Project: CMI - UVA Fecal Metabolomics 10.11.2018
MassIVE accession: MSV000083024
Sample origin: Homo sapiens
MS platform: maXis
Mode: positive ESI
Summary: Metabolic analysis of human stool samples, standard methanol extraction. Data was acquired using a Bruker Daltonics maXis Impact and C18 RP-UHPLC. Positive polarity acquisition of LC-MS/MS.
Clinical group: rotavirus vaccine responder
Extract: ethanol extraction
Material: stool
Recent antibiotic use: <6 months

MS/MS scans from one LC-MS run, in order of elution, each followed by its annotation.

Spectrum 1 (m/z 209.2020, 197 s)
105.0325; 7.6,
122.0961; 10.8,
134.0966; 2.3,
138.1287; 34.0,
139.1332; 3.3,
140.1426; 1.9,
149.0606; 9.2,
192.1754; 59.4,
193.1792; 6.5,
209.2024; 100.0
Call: Composition C13H25N2+; not identified further.
Fragment ions: m/z 122.0961 C8H12N+ (loss of C5H13N); m/z 138.1287 C9H16N+ (loss of C4H9N); m/z 192.1754 C13H22N+ (loss of NH3); m/z 209.2024 C13H25N2+ (precursor)

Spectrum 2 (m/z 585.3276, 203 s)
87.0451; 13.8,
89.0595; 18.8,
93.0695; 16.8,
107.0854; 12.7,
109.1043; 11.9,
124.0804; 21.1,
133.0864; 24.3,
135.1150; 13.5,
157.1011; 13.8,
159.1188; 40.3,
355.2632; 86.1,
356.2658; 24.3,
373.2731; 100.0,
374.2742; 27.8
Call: Composition C30H49O11+; not identified further. Class: Steroids and steroid derivatives.
Fragment ions: m/z 87.0451 C4H7O2+; m/z 89.0595 C4H9O2+; m/z 93.0695 C7H9+; m/z 107.0854 C8H11+; m/z 133.0864 C6H13O3+; m/z 157.1011 C12H13+; m/z 355.2632 C24H35O2+; m/z 373.2731 C24H37O3+
Candidates for C30H48O11 [M+H]+, with the chance of each: 0.09 hyocholoyl-24-O-(beta-glucuronate), CC(CCC(=O)OC1OC(C(=O)O)C(O)C(O)C1O)C1CCC2C3C(O)C(O)C4CC(O)CCC4(C)C3CCC12C; 0.07 Cholic acid glucuronide, CC(CCC(=O)O)C1CCC2C3C(O)CC4CC(OC5OC(C(=O)O)C(O)C(O)C5O)CCC4(C)C3CC(O)C12C; 0.05 hyocholate 6-O-(beta-glucuronate), CC(CCC(=O)O)C1CCC2C3C(O)C(OC4OC(C(=O)O)C(O)C(O)C4O)C4CC(O)CCC4(C)C3CCC12C; 0.79 not listed

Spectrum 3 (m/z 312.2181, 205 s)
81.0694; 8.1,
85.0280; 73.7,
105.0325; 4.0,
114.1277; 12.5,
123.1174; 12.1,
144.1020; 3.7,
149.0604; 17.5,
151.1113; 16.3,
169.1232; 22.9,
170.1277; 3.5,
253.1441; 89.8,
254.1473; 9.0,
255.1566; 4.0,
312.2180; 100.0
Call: Fragments are those of a acylcarnitine. Mass fits CAR 10:2, C17H29NO4, as [M+H]+.
Fragment ions: m/z 81.0694 C6H9+; m/z 85.0280 C4H5O2+; m/z 114.1277 C7H16N+ (loss of C10H14O4); m/z 123.1174 C9H15+ (loss of C8H15NO4); m/z 144.1020 C7H14NO2+ (loss of C10H16O2); m/z 149.0604 C9H9O2+ (loss of C8H21NO2); m/z 151.1113 C10H15O+ (loss of C7H15NO3); m/z 169.1232 C10H17O2+ (loss of C7H13NO2); m/z 253.1441 C14H21O4+ (loss of C3H9N); m/z 312.2180 C17H30NO4+ (precursor)

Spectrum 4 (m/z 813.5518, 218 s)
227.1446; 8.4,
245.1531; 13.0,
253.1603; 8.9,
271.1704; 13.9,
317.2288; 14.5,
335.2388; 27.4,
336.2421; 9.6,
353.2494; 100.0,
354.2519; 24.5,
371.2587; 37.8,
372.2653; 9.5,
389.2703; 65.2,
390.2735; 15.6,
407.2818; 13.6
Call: Composition C48H77O10+; not identified further. Class: Steroids and steroid derivatives.
Fragment ions: m/z 245.1531 C16H21O2+; m/z 271.1704 C18H23O2+; m/z 335.2388 C24H31O+; m/z 353.2494 C24H33O2+; m/z 371.2587 C24H35O3+; m/z 389.2703 C24H37O4+

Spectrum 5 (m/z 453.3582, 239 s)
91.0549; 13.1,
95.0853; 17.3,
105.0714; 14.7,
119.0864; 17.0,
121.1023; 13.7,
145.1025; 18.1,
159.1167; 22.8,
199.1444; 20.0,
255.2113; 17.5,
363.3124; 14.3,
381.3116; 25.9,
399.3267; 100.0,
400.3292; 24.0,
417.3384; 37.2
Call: Composition C27H49O5+; not identified further. Class: Steroids and steroid derivatives.
Fragment ions: m/z 91.0549 C7H7+; m/z 95.0853 C7H11+; m/z 119.0864 C9H11+; m/z 159.1167 C12H15+; m/z 363.3124 C20H43O5+ (loss of C7H6); m/z 399.3267 C27H43O2+ (loss of 3 H2O); m/z 417.3384 C27H45O3+ (loss of 2 H2O)

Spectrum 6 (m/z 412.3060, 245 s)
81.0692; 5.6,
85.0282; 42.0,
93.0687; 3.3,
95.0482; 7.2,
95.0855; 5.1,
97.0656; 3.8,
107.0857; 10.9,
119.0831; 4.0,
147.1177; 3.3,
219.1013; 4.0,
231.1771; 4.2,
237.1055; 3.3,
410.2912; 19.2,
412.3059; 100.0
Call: Composition C23H42NO5+; not identified further.
Fragment ions: m/z 81.0692 C6H9+; m/z 85.0282 C4H5O2+; m/z 95.0855 C7H11+; m/z 97.0656 C6H9O+; m/z 107.0857 C8H11+; m/z 147.1177 C11H15+; m/z 219.1013 C13H15O3+ (loss of C10H27NO2); m/z 412.3059 C23H42NO5+ (precursor)

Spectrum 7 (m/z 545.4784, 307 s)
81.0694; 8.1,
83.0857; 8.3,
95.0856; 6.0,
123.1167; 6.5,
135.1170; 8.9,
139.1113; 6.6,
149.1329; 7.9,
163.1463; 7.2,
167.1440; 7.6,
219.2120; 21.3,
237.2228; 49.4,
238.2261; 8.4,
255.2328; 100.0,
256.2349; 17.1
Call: Composition C32H65O6+; not identified further. Class: Fatty Acyls.
Fragment ions: m/z 81.0694 C6H9+; m/z 83.0857 C6H11+; m/z 95.0856 C7H11+; m/z 123.1167 C9H15+; m/z 135.1170 C10H15+; m/z 139.1113 C9H15O+; m/z 149.1329 C11H17+; m/z 167.1440 C11H19O+; m/z 219.2120 C16H27+; m/z 255.2328 C16H31O2+

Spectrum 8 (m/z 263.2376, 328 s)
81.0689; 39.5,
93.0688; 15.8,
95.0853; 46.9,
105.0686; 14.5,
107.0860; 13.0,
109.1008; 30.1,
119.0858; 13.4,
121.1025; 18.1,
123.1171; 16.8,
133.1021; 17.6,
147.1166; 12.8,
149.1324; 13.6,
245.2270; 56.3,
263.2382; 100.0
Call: Composition C18H31O+; not identified further. Class: Fatty Acyls.
Fragment ions: m/z 95.0853 C7H11+ (loss of C11H20O); m/z 107.0860 C8H11+ (loss of C10H20O); m/z 109.1008 C8H13+ (loss of C10H18O); m/z 119.0858 C9H11+ (loss of C9H20O); m/z 123.1171 C9H15+ (loss of C9H16O); m/z 133.1021 C10H13+ (loss of C8H18O); m/z 147.1166 C11H15+ (loss of C7H16O); m/z 149.1324 C11H17+ (loss of C7H14O); m/z 245.2270 C18H29+ (loss of H2O); m/z 263.2382 C18H31O+ (precursor)
